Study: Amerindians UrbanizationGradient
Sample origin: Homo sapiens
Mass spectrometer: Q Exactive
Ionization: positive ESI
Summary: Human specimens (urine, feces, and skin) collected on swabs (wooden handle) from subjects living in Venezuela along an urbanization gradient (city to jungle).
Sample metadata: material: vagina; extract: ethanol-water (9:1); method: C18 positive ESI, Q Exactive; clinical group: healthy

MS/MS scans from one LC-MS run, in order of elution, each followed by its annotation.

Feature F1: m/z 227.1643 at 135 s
71.049	34.0 [C4H7O+]
85.065	13.9 [C5H9O+]
99.044	20.8 [C5H7O2+]
107.086	12.5 [C8H11+]
109.101	39.6 [C8H13+]
119.086	15.2 [C9H11+]
123.080	100.0
127.112	27.3 [C8H15O+]
133.101	34.2
135.080	14.9
151.112	45.7 [C10H15O+ (C3H8O2 lost)]
173.133	21.3 [C13H17+ (3 H2O lost)]
191.143	23.9 [C13H19O+ (2 H2O lost)]
209.154	45.4 [C13H21O2+ (H2O lost)]
What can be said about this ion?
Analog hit: 7-methylidene-10-oxo-4-propan-2-ylundec-5-enoic acid | C=C(C=CC(CCC(=O)O)C(C)C)CCC(C)=O | [M+H]+ | delta -26.0157 | -C2H2. Likely C13H22O3, observed as [M+H]+. The formula is firmer than the structure.

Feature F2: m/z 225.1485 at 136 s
71.049	21.7
95.049	14.3 [C6H7O+]
99.044	100.0 [C5H7O2+]
107.086	19.9 [C8H11+]
119.086	13.4 [C9H11+]
121.101	11.9
123.080	27.1
137.096	12.9 [C9H13O+ (C4H8O2 lost)]
147.117	12.7 [C11H15+ (C2H6O3 lost)]
149.096	30.6 [C10H13O+ (C3H8O2 lost)]
161.096	11.8 [C11H13O+ (C2H8O2 lost)]
179.107	13.1 [C11H15O2+ (C2H6O lost)]
189.127	20.3 [C13H17O+ (2 H2O lost)]
207.138	46.9 [C13H19O2+ (H2O lost)]
Annotation?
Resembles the [M+H]+ spectrum of 7-methylidene-10-oxo-4-propan-2-ylundec-5-enoic acid (C=C(C=CC(CCC(=O)O)C(C)C)CCC(C)=O, m/z 253.1798); the precursor differs by -C2H4. Formula C13H20O3, [M+H]+. The scaffold is a hypothesis.

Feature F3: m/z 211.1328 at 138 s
55.055	19.0 [C4H7+]
85.065	73.9 [C5H9O+]
93.070	17.3 [C7H9+]
99.044	100.0 [C5H7O2+]
101.060	36.3 [C5H9O2+]
105.070	22.7 [C8H9+]
109.065	18.2 [C7H9O+]
113.060	46.0 [C6H9O2+ (C6H10O lost)]
133.101	59.8
147.117	21.4 [C11H15+ (CH2O2 + H2O lost)]
151.112	20.5 [C10H15O+ (C2H4O2 lost)]
153.091	47.6 [C9H13O2+ (C3H6O lost)]
175.112	35.4 [C12H15O+ (2 H2O lost)]
193.122	37.1 [C12H17O2+ (H2O lost)]
Annotation?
Composition C12H19O3+; not identified further. Confidence 1.00.

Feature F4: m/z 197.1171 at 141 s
93.070	19.2 [C7H9+]
107.086	30.8 [C8H11+ (C3H6O3 lost)]
109.065	17.3 [C7H9O+ (C4H8O2 lost)]
109.101	16.1 [C8H13+ (C3H4O3 lost)]
119.086	14.7 [C9H11+ (C2H6O3 lost)]
133.101	58.6
135.117	35.7 [C10H15+ (CH2O3 lost)]
137.096	20.1 [C9H13O+ (C2H4O2 lost)]
151.039	14.0
151.112	22.9 [C10H15O+ (CH2O2 lost)]
161.096	41.3 [C11H13O+ (2 H2O lost)]
175.028	21.9
179.107	100.0 [C11H15O2+ (H2O lost)]
197.117	57.2 [precursor]
Annotation?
Composition C11H17O3+; not identified further. Class: Benzofurans. Confidence 1.00.

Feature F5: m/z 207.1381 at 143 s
83.049	5.4 [C5H7O+]
84.960	19.2
99.044	4.5 [C5H7O2+]
107.086	4.6 [C8H11+]
109.065	4.0 [C7H9O+ (C6H10O lost)]
121.101	4.2
131.086	8.0 [C10H11+ (C3H8O2 lost)]
133.101	4.1
143.997	7.3
147.117	7.1 [C11H15+ (C2H4O2 lost)]
149.096	100.0 [C10H13O+ (C3H6O lost)]
150.100	4.6
189.127	6.1 [C13H17O+ (H2O lost)]
207.138	14.2 [precursor]
Which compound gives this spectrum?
Composition C13H19O2+; not identified further. May be an in-source fragment. Confidence 1.00.

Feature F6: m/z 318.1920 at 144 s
85.065	8.7 [C5H9O+]
93.070	8.1 [C7H9+]
99.044	36.3 [C5H7O2+]
101.060	8.7 [C5H9O2+]
109.065	8.1 [C7H9O+]
111.081	8.4 [C7H11O+]
121.101	15.8
137.096	7.2 [C9H13O+]
181.086	7.2
183.102	17.6 [C10H15O3+]
205.122	8.8 [C13H17O2+]
247.133	21.2 [C15H19O3+ (H9NO3 lost)]
265.143	100.0 [C15H21O4+ (2 H2O + NH3 lost)]
283.154	23.5 [C15H23O5+ (H2O + NH3 lost)]
Annotation?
Likely formula C15H24O6 ([M+NH4]+, ion C15H28NO6+). Confidence 0.99.

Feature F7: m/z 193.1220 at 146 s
93.070	42.6 [C7H9+]
95.086	20.7 [C7H11+ (C5H6O2 lost)]
105.070	61.7 [C8H9+ (C4H8O2 lost)]
107.086	31.2 [C8H11+ (C4H6O2 lost)]
119.086	30.6 [C9H11+ (C3H6O2 lost)]
133.065	36.2 [C9H9O+ (C3H8O lost)]
133.101	100.0
135.081	97.6
147.117	45.8 [C11H15+ (CH2O2 lost)]
151.112	20.9 [C10H15O+ (C2H2O lost)]
161.060	33.7
165.128	62.3 [C11H17O+ (CO lost)]
175.112	47.0 [C12H15O+ (H2O lost)]
193.122	59.6 [precursor]
Best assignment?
Composition C12H17O2+; not identified further. Confidence 1.00.

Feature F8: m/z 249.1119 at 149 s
129.070	7.5 [C10H9+]
131.086	12.0 [C10H11+]
143.086	3.2 [C11H11+]
157.065	5.1 [C11H9O+ (C3H8O3 lost)]
159.081	22.9 [C11H11O+ (C3H6O3 lost)]
161.096	7.3 [C11H13O+ (C3H4O3 lost)]
171.080	5.3 [C12H11O+ (C2H6O3 lost)]
187.075	19.3 [C12H11O2+ (C2H6O2 lost)]
189.091	9.9 [C12H13O2+ (C2H4O2 lost)]
204.078	9.9 [C12H12O3+•]
216.078	3.2 [C13H12O3+•]
221.117	3.9 [C13H17O3+ (CO lost)]
231.102	7.2 [C14H15O3+ (H2O lost)]
249.112	100.0 [precursor]
Identity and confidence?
Composition C14H17O4+; not identified further. Confidence 1.00.

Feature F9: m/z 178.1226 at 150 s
58.066	18.7 [C3H8N+]
91.054	13.3 [C7H7+ (C4H9NO lost)]
93.070	2.1 [C7H9+ (C4H7NO lost)]
105.070	3.4 [C8H9+ (C3H7NO lost)]
111.044	3.1
119.049	48.2 [C8H7O+ (C3H9N lost)]
119.086	2.5 [C9H11+ (C2H5NO lost)]
131.085	2.2 [C10H11+ (CH5NO lost)]
133.101	6.1
151.075	2.3
161.096	3.3 [C11H13O+ (NH3 lost)]
178.123	100.0 [precursor]
Identity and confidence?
Composition C11H16NO+; not identified further. Confidence 1.00.
Structure candidates for C11H16NO [M]+, most likely first: 16% (2-formylphenyl)methyl-trimethylazanium, C[N+](C)(C)Cc1ccccc1C=O; 9% trimethyl(phenacyl)azanium, C[N+](C)(C)CC(=O)c1ccccc1; 6% (3-formylphenyl)methyl-trimethylazanium, C[N+](C)(C)Cc1cccc(C=O)c1; 69% other

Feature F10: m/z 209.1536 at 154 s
71.049	29.4 [C4H7O+]
99.044	32.5 [C5H7O2+]
107.086	29.7 [C8H11+]
109.065	19.9 [C7H9O+]
109.101	20.5 [C8H13+]
121.101	21.5
123.080	59.5
133.101	100.0
135.080	24.5
137.096	57.6 [C9H13O+ (C4H8O lost)]
149.133	23.3 [C11H17+ (C2H4O2 lost)]
151.112	55.0 [C10H15O+ (C3H6O lost)]
173.133	16.2 [C13H17+ (2 H2O lost)]
209.154	26.3 [precursor]
Which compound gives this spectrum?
Composition C13H21O2+; not identified further. Confidence 1.00.

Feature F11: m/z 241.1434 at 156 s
95.086	33.5 [C7H11+]
99.044	100.0 [C5H7O2+]
107.086	46.8 [C8H11+]
109.065	33.2 [C7H9O+]
121.101	64.6
123.080	44.5
125.096	43.0
141.091	39.1 [C8H13O2+]
143.107	35.7 [C8H15O2+ (C5H6O2 lost)]
165.091	33.1 [C10H13O2+ (C3H8O2 lost)]
167.107	38.2 [C10H15O2+ (C3H6O2 lost)]
205.123	47.9 [C13H17O2+ (2 H2O lost)]
223.133	41.1 [C13H19O3+ (H2O lost)]
241.143	60.0 [precursor]
Identity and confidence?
Composition C13H21O4+; not identified further. Confidence 0.99.

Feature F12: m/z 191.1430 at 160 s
57.070	6.2 [C4H9+]
69.034	5.8 [C4H5O+]
84.015	7.8
93.020	6.0
107.086	14.1 [C8H11+ (C5H8O lost)]
121.101	9.2
131.086	6.5 [C10H11+ (C3H8O lost)]
133.101	100.0
137.096	21.1 [C9H13O+ (C4H6 lost)]
149.012	10.0
149.133	9.5 [C11H17+ (C2H2O lost)]
160.057	6.6
173.133	11.9 [C13H17+ (H2O lost)]
191.143	16.6 [precursor]
Identity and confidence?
Composition C13H19O+; not identified further. Confidence 1.00.

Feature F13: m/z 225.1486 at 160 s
71.049	16.6 [C4H7O+]
95.086	5.2 [C7H11+]
99.044	20.1 [C5H7O2+]
107.086	6.2 [C8H11+]
119.086	5.5 [C9H11+]
127.075	5.5 [C7H11O2+ (C6H10O lost)]
137.096	27.8 [C9H13O+ (C4H8O2 lost)]
147.117	6.1 [C11H15+ (C2H6O3 lost)]
149.096	16.6 [C10H13O+ (C3H8O2 lost)]
165.128	8.3 [C11H17O+ (C2H4O2 lost)]
189.127	13.0 [C13H17O+ (2 H2O lost)]
207.138	100.0 [C13H19O2+ (H2O lost)]
208.142	5.4
225.148	7.0 [precursor]
Annotation?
Composition C13H21O3+; not identified further. Confidence 1.00.

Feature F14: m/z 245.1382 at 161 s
55.055	19.9 [C4H7+]
57.034	13.1 [C3H5O+]
67.055	11.8 [C5H7+]
79.054	8.9 [C6H7+]
81.070	12.1 [C6H9+]
83.086	22.9 [C6H11+]
97.101	80.3 [C7H13+]
107.086	25.1 [C8H11+]
125.096	100.0
135.081	9.8
171.102	15.2 [C9H15O3+ (C3H6O2 lost)]
189.112	83.9 [C9H17O4+ (C3H4O lost)]
227.128	37.3 [C12H19O4+ (H2O lost)]
245.138	65.6 [precursor]
Which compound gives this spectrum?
Composition C12H21O5+; not identified further. Confidence 1.00.

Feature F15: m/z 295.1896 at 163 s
93.070	80.7 [C7H9+]
95.086	99.5 [C7H11+]
99.044	67.9 [C5H7O2+]
99.080	54.9 [C6H11O+]
107.086	72.7 [C8H11+]
109.065	84.3 [C7H9O+]
119.086	73.0 [C9H11+]
123.080	75.2
125.060	49.1 [C7H9O2+]
125.096	51.0
135.081	100.0
137.096	72.6 [C9H13O+]
153.091	82.0 [C9H13O2+]
159.117	92.1 [C12H15+]
What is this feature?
Likely formula C17H26O4 ([M+H]+, ion C17H27O4+). Confidence 0.81.

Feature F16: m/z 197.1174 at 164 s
107.086	37.9 [C8H11+ (C3H6O3 lost)]
109.065	100.0 [C7H9O+ (C4H8O2 lost)]
109.101	41.4 [C8H13+ (C3H4O3 lost)]
119.086	40.7 [C9H11+ (C2H6O3 lost)]
133.101	81.8
137.060	66.9 [C8H9O2+ (C3H8O lost)]
137.096	70.6 [C9H13O+ (C2H4O2 lost)]
151.039	38.2
151.112	43.2 [C10H15O+ (CH2O2 lost)]
161.096	44.9 [C11H13O+ (2 H2O lost)]
175.028	80.5
179.107	94.6 [C11H15O2+ (H2O lost)]
193.038	38.4
197.117	63.0 [precursor]
What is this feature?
Composition C11H17O3+; not identified further. Confidence 1.00.

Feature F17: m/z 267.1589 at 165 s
99.044	25.3 [C5H7O2+]
123.080	15.1
125.060	15.9 [C7H9O2+]
141.091	9.5 [C8H13O2+]
149.096	19.7 [C10H13O+]
167.107	23.8 [C10H15O2+]
189.127	16.2 [C13H17O+ (C2H6O3 lost)]
191.107	22.3 [C12H15O2+ (C3H8O2 lost)]
207.138	12.7 [C13H19O2+ (C2H4O2 lost)]
209.117	100.0 [C12H17O3+ (C3H6O lost)]
231.138	17.0 [C15H19O2+ (2 H2O lost)]
245.070	13.2
249.149	39.9 [C15H21O3+ (H2O lost)]
267.158	23.9 [precursor]
Which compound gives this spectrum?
Composition C15H23O4+; not identified further. Confidence 1.00.

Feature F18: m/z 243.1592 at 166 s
71.049	97.1 [C4H7O+]
73.065	72.3 [C4H9O+]
81.070	31.2 [C6H9+]
85.065	20.0 [C5H9O+]
93.070	43.2 [C7H9+]
95.086	26.7 [C7H11+]
97.065	73.7 [C6H9O+]
99.081	100.0 [C6H11O+]
105.070	19.5 [C8H9+]
111.081	18.1 [C7H11O+]
137.133	30.7 [C10H17+]
147.117	24.4 [C11H15+ (C2H8O4 lost)]
165.128	42.7 [C11H17O+ (C2H6O3 lost)]
183.138	99.2 [C11H19O2+ (C2H4O2 lost)]
Annotation?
Likely formula C13H22O4 ([M+H]+, ion C13H23O4+). Confidence 0.91.

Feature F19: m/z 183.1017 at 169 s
81.070	14.3 [C6H9+]
93.070	19.2 [C7H9+ (C3H6O3 lost)]
95.049	23.8 [C6H7O+ (C4H8O2 lost)]
95.086	20.8 [C7H11+ (C3H4O3 lost)]
97.065	17.0 [C6H9O+ (C4H6O2 lost)]
99.044	14.4 [C5H7O2+ (C5H8O lost)]
113.964	42.6
119.086	24.4 [C9H11+ (CH2O2 + H2O lost)]
123.044	25.2 [C7H7O2+ (C3H8O lost)]
123.081	100.0
125.060	19.5 [C7H9O2+ (C3H6O lost)]
131.974	21.3
137.096	17.7 [C9H13O+ (CH2O2 lost)]
165.091	27.1 [C10H13O2+ (H2O lost)]
What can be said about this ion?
Composition C10H15O3+; not identified further. Confidence 1.00.

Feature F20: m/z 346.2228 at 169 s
99.044	36.9 [C5H7O2+]
107.086	41.4 [C8H11+]
123.081	40.0
125.060	41.5 [C7H9O2+]
125.096	46.2
127.075	34.4 [C7H11O2+]
143.107	35.1 [C8H15O2+]
149.096	27.3 [C10H13O+]
167.107	41.7 [C10H15O2+]
209.117	50.5
275.164	34.8 [C17H23O3+ (H9NO3 lost)]
293.174	100.0 [C17H25O4+ (2 H2O + NH3 lost)]
311.184	74.4 [C17H27O5+ (H2O + NH3 lost)]
329.196	51.1 [C17H29O6+ (NH3 lost)]
What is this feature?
Likely formula C17H28O6 ([M+NH4]+, ion C17H32NO6+). Confidence 0.99.

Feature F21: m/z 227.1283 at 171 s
79.055	28.4 [C6H7+]
81.070	29.9 [C6H9+]
93.070	40.8 [C7H9+]
95.086	32.2 [C7H11+]
107.086	26.7 [C8H11+]
109.101	33.9 [C8H13+]
121.101	100.0
123.081	21.7
135.117	34.2 [C10H15+ (C2H4O4 lost)]
139.112	29.5 [C9H15O+ (C3H4O3 lost)]
145.101	29.3 [C11H13+ (CH6O4 lost)]
163.112	56.8 [C11H15O+ (CH2O2 + H2O lost)]
191.107	33.6 [C12H15O2+ (2 H2O lost)]
227.128	21.0 [precursor]
Annotation?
Composition C12H19O4+; not identified further. Confidence 1.00.

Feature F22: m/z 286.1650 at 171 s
95.086	16.3 [C7H11+]
97.065	23.0 [C6H9O+]
101.060	27.6 [C5H9O2+]
107.086	16.1 [C8H11+]
111.081	16.4 [C7H11O+]
123.080	15.8
125.060	84.4 [C7H9O2+]
127.075	29.9 [C7H11O2+]
163.112	30.9 [C11H15O+]
181.122	27.7 [C11H17O2+]
209.117	67.4 [C12H17O3+ (C2H7NO2 lost)]
249.186	17.1
251.128	84.6 [C14H19O4+ (H2O + NH3 lost)]
269.138	100.0 [C14H21O5+ (NH3 lost)]
What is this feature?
Likely formula C14H20O5 ([M+NH4]+, ion C14H24NO5+). Confidence 0.96.

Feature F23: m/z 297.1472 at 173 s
95.086	15.5 [C7H11+]
99.081	17.1 [C6H11O+]
105.070	13.0 [C8H9+]
107.049	49.6 [C7H7O+]
133.065	100.0 [C9H9O+]
133.101	20.2
161.133	15.3 [C12H17+]
175.112	19.1 [C12H15O+]
193.122	16.9 [C12H17O2+]
211.076	13.2 [C14H11O2+ (C5H10O lost)]
223.076	12.9 [C15H11O2+ (C4H10O lost)]
237.091	31.8 [C16H13O2+ (C3H8O lost)]
261.185	19.6
279.137	27.4
Best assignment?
Composition C19H21O3+; not identified further. Another ion of the same compound would help confirm this. Confidence 0.97.

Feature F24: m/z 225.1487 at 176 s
99.044	47.6 [C5H7O2+]
101.060	25.2 [C5H9O2+]
107.086	25.1 [C8H11+]
111.081	40.8 [C7H11O+]
119.086	25.4 [C9H11+]
133.101	25.8
137.096	26.1 [C9H13O+ (C4H8O2 lost)]
147.117	28.1 [C11H15+ (C2H6O3 lost)]
149.096	34.4 [C10H13O+ (C3H8O2 lost)]
165.128	29.8 [C11H17O+ (C2H4O2 lost)]
179.143	25.8 [C12H19O+ (CH2O2 lost)]
189.128	25.6 [C13H17O+ (2 H2O lost)]
207.138	100.0 [C13H19O2+ (H2O lost)]
225.149	52.5 [precursor]
What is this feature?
Likely formula C13H20O3 ([M+H]+, ion C13H21O3+). Confidence 0.88.

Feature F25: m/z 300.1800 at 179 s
93.070	7.9 [C7H9+]
95.086	7.6 [C7H11+]
97.065	8.4 [C6H9O+]
99.044	41.3 [C5H7O2+]
101.060	18.8 [C5H9O2+]
107.049	9.2 [C7H7O+]
133.101	7.3
137.096	17.8 [C9H13O+]
187.112	8.4 [C13H15O+]
205.123	31.1 [C13H17O2+ (C2H9NO3 lost)]
223.133	66.1 [C13H19O3+ (C2H7NO2 lost)]
247.133	45.6 [C15H19O3+ (2 H2O + NH3 lost)]
265.143	100.0 [C15H21O4+ (H2O + NH3 lost)]
283.154	53.2 [C15H23O5+ (NH3 lost)]
Best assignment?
Likely formula C15H22O5 ([M+NH4]+, ion C15H26NO5+). Confidence 0.96.

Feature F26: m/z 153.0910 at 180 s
56.965	22.7
79.018	27.2 [C5H3O+ (C4H10O lost)]
79.054	14.0 [C6H7+ (C3H6O2 lost)]
83.049	19.5 [C5H7O+ (C4H6O lost)]
88.023	29.0
93.070	33.7 [C7H9+ (C2H4O2 lost)]
95.049	100.0 [C6H7O+ (C3H6O lost)]
107.086	26.1 [C8H11+ (CH2O2 lost)]
109.065	14.7 [C7H9O+ (C2H4O lost)]
111.044	29.4 [C6H7O2+ (C3H6 lost)]
111.081	64.8 [C7H11O+ (C2H2O lost)]
125.060	19.9 [C7H9O2+ (C2H4 lost)]
135.080	24.9
153.091	68.3 [precursor]
Best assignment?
Composition C9H13O2+; not identified further. Confidence 1.00.

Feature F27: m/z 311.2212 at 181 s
71.050	73.7 [C4H7O+]
93.070	62.3 [C7H9+]
95.086	57.2 [C7H11+]
99.044	94.0 [C5H7O2+]
99.081	48.5 [C6H11O+]
107.086	86.2 [C8H11+]
119.086	52.9 [C9H11+]
123.080	87.8
125.096	96.9
127.076	50.3 [C7H11O2+]
127.112	100.0 [C8H15O+]
155.107	73.1 [C9H15O2+]
189.127	67.8
275.200	56.4 [C18H27O2+ (2 H2O lost)]
What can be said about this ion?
Composition C18H31O4+; not identified further. Confidence 1.00.

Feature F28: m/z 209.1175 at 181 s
83.049	31.3 [C5H7O+]
93.070	23.5 [C7H9+]
99.044	20.4 [C5H7O2+]
105.070	18.9 [C8H9+]
107.086	17.7 [C8H11+]
109.065	63.6 [C7H9O+]
111.044	48.6 [C6H7O2+ (C6H10O lost)]
111.080	22.2 [C7H11O+ (C5H6O2 lost)]
119.086	19.5 [C9H11+ (C3H6O3 lost)]
135.117	18.5 [C10H15+ (C2H2O3 lost)]
145.101	74.5 [C11H13+ (CH2O2 + H2O lost)]
147.117	17.0 [C11H15+ (CH2O3 lost)]
163.112	78.6 [C11H15O+ (CH2O2 lost)]
191.107	100.0 [C12H15O2+ (H2O lost)]
Best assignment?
Composition C12H17O3+; not identified further. Confidence 1.00.

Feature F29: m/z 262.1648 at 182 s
67.055	5.9 [C5H7+]
109.101	11.9 [C8H13+]
111.044	28.3 [C6H7O2+]
111.080	5.9 [C7H11O+]
135.117	6.1 [C10H15+]
145.101	6.3 [C11H13+]
153.128	11.6 [C10H17O+]
163.112	34.1 [C11H15O+ (CH9NO4 lost)]
173.096	8.1 [C12H13O+ (H11NO4 lost)]
175.028	15.3
181.122	45.2 [C11H17O2+ (CH7NO3 lost)]
191.107	64.3 [C12H15O2+ (H9NO3 lost)]
209.117	17.8 [C12H17O3+ (2 H2O + NH3 lost)]
227.128	100.0 [C12H19O4+ (H2O + NH3 lost)]
Identity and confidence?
Likely formula C12H20O5 ([M+NH4]+, ion C12H24NO5+). Confidence 0.98.
Structure candidates for C12H20O5 [M+NH4]+, most likely first: 30% 4-Oxododecanedioic acid, O=C(O)CCCCCCCC(=O)CCC(=O)O; 4% 6-Oxododecanedioic acid, O=C(O)CCCCCC(=O)CCCCC(=O)O; 66% other

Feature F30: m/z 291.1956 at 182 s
71.049	64.9 [C4H7O+]
81.070	44.1 [C6H9+]
93.070	54.5 [C7H9+]
95.086	76.2 [C7H11+]
99.044	100.0 [C5H7O2+]
107.086	70.9 [C8H11+]
123.080	90.2
125.096	76.2
127.112	57.7 [C8H15O+]
133.101	44.1
135.081	54.5
147.117	43.7 [C11H15+]
149.096	50.1 [C10H13O+]
275.200	51.1
Which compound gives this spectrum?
Composition C18H27O3+; not identified further. Confidence 1.00.
